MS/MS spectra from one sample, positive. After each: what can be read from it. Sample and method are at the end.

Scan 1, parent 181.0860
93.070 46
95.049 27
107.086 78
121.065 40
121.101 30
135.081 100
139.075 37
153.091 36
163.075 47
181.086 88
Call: The ion is C10H13O3+. Confidence 1.00. tR 3.4 min.
Peaks: 93.070 C7H9+ (C3H4O3 lost); 95.049 C6H7O+ (C4H6O2 lost); 107.086 C8H11+ (C2H2O3 lost); 121.065 C8H9O+ (C2H4O2 lost); 139.075 C8H11O2+ (C2H2O lost); 153.091 C9H13O2+ (CO lost); 163.075 C10H11O2+ (H2O lost); 181.086 precursor

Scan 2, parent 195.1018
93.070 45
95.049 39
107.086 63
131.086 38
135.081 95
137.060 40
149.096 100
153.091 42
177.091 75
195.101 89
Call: The ion is C11H15O3+. Confidence 1.00. tR 3.5 min.
Peaks: 93.070 C7H9+ (C4H6O3 lost); 95.049 C6H7O+ (C5H8O2 lost); 107.086 C8H11+ (C3H4O3 lost); 131.086 C10H11+ (CH2O2 + H2O lost); 137.060 C8H9O2+ (C3H6O lost); 149.096 C10H13O+ (CH2O2 lost); 153.091 C9H13O2+ (C2H2O lost); 177.091 C11H13O2+ (H2O lost); 195.101 precursor

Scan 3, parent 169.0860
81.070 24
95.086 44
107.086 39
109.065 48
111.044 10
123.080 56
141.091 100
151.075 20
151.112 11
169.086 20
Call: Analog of Cantharidin (CC12C(=O)OC(=O)C1(C)C1CCC2O1); mass difference -27.9949, -CO. Ion C9H13O3+, neutral C9H12O3. The scaffold is a hypothesis. tR 3.5 min.
Peaks: 81.070 C6H9+ (C3H4O3 lost); 95.086 C7H11+ (C2H2O3 lost); 107.086 C8H11+ (CH2O3 lost); 109.065 C7H9O+ (C2H4O2 lost); 141.091 C8H13O2+ (CO lost); 151.075 C9H11O2+ (H2O lost); 169.086 precursor

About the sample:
Source given for the study: environmental samples
Mass spectrometer: Q Exactive
Material: aerosol filter extract
Project: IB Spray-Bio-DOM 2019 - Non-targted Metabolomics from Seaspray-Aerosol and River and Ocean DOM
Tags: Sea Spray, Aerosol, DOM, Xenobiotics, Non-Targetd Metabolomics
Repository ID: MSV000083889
